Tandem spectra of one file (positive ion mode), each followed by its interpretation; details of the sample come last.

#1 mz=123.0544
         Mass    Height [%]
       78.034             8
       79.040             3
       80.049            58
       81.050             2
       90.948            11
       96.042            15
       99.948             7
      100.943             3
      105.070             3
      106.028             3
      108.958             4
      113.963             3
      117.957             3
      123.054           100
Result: C6H6N2O, seen as [M+H]+; assigned to Nicotinamide, NC(=O)c1cccnc1. Confidence 0.94. RT = 9.5 min.
Candidates for C6H6N2O [M+H]+, with the chance of each: Nicotinamide, NC(=O)c1cccnc1 0.94 | none of these 0.06

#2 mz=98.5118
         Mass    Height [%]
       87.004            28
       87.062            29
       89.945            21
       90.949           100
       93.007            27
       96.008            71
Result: Unassigned. RT = 9.4 min

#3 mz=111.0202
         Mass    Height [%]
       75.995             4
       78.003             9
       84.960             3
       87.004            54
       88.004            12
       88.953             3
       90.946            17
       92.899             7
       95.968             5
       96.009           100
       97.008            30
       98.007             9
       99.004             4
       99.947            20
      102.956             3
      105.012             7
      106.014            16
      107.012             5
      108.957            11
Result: No annotation. RT = 9.4 min

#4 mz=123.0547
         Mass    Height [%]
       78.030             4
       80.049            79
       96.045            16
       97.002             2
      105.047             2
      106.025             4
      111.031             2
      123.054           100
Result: Level 2: Nicotinamide | C6H6N2O | [M+H]+ | N=C(O)c1cccnc1 The isomer Isonicotinamide (NC(=O)c1ccncc1) fits about as well. RT = 10.5 min

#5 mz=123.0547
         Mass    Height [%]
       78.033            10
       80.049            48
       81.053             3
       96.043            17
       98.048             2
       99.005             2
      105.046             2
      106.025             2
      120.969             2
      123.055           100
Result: C6H6N2O, seen as [M+H]+; assigned to Nicotinamide, NC(=O)c1cccnc1. Confidence 0.90. RT = 10.4 min.
Candidates for C6H6N2O [M+H]+, with the chance of each: Nicotinamide, NC(=O)c1cccnc1 0.90 | none of these 0.10

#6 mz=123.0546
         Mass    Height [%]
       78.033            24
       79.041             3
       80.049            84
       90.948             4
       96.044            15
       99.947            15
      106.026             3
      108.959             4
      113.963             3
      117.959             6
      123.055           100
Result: C6H6N2O, seen as [M+H]+; assigned to Nicotinamide, NC(=O)c1cccnc1. Confidence 0.96. RT = 9.6 min.
Candidates for C6H6N2O [M+H]+, with the chance of each: Nicotinamide, NC(=O)c1cccnc1 0.96 | none of these 0.04

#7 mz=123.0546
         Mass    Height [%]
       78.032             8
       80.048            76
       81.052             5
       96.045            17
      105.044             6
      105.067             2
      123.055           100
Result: C6H6N2O, seen as [M+H]+; assigned to Nicotinamide, NC(=O)c1cccnc1. Confidence 0.90. RT = 10.4 min.
Candidates for C6H6N2O [M+H]+, with the chance of each: Nicotinamide, NC(=O)c1cccnc1 0.90 | none of these 0.10

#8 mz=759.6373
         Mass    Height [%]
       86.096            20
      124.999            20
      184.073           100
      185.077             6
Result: [M+H]+ of SM 38:1;O2, C43H87N2O6P (rule-based lipid annotation). Only the total of carbons and double bonds is known. RT = 9.1 min

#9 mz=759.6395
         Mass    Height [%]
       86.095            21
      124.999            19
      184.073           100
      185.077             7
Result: Lipid: SM 38:1;O2 (C43H87N2O6P, [M+H]+). Only the total of carbons and double bonds is known. RT = 9.1 min

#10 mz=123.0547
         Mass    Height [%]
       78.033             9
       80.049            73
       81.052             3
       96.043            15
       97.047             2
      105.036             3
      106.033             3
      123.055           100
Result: C6H6N2O, seen as [M+H]+; assigned to Nicotinamide, NC(=O)c1cccnc1. Confidence 0.90. RT = 10.3 min.
Candidates for C6H6N2O [M+H]+, with the chance of each: Nicotinamide, NC(=O)c1cccnc1 0.90 | none of these 0.10

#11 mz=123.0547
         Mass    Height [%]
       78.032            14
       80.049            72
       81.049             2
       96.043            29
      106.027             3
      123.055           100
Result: Fragment formulas: 106.027 C6H4NO+, 96.043 C5H6NO+, 80.049 C5H6N+, 78.032 C5H4N+. C6H6N2O, seen as [M+H]+; assigned to Nicotinamide, NC(=O)c1cccnc1. Confidence 0.90. RT = 10.3 min.
Candidates for C6H6N2O [M+H]+, with the chance of each: Nicotinamide, NC(=O)c1cccnc1 0.90 | none of these 0.10

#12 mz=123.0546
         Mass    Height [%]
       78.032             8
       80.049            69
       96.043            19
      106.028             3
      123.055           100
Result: C6H6N2O, seen as [M+H]+; assigned to Nicotinamide, NC(=O)c1cccnc1. Class: Pyridines and derivatives. Confidence 0.90. RT = 10.1 min.
Candidates for C6H6N2O [M+H]+, with the chance of each: Nicotinamide, NC(=O)c1cccnc1 0.90 | none of these 0.10

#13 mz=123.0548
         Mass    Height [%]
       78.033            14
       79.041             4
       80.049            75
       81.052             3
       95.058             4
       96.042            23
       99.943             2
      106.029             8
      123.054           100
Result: C6H6N2O, seen as [M+H]+; assigned to Nicotinamide, NC(=O)c1cccnc1. Confidence 0.90. RT = 10.3 min.
Candidates for C6H6N2O [M+H]+, with the chance of each: Nicotinamide, NC(=O)c1cccnc1 0.90 | none of these 0.10

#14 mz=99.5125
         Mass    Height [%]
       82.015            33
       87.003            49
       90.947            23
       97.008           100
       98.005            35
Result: No annotation. RT = 9.2 min

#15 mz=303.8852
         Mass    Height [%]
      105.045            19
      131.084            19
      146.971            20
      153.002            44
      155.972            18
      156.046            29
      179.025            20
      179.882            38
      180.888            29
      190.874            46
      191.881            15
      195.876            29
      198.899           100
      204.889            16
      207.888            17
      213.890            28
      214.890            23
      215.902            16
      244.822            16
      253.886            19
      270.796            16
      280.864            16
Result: Not annotated. RT = 9.9 min

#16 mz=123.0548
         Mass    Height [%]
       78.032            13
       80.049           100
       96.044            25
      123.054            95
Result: C6H6N2O, seen as [M+H]+; assigned to Nicotinamide, NC(=O)c1cccnc1. Confidence 0.90. RT = 10.1 min.
Candidates for C6H6N2O [M+H]+, with the chance of each: Nicotinamide, NC(=O)c1cccnc1 0.90 | none of these 0.10

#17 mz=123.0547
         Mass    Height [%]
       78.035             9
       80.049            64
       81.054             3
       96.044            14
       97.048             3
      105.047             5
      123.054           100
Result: C6H6N2O, seen as [M+H]+; assigned to Nicotinamide, NC(=O)c1cccnc1. Confidence 0.91. RT = 10.3 min.
Candidates for C6H6N2O [M+H]+, with the chance of each: Nicotinamide, NC(=O)c1cccnc1 0.91 | none of these 0.09

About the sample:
Organism or sample type: Mus musculus
Mass spectrometer: maXis
Sample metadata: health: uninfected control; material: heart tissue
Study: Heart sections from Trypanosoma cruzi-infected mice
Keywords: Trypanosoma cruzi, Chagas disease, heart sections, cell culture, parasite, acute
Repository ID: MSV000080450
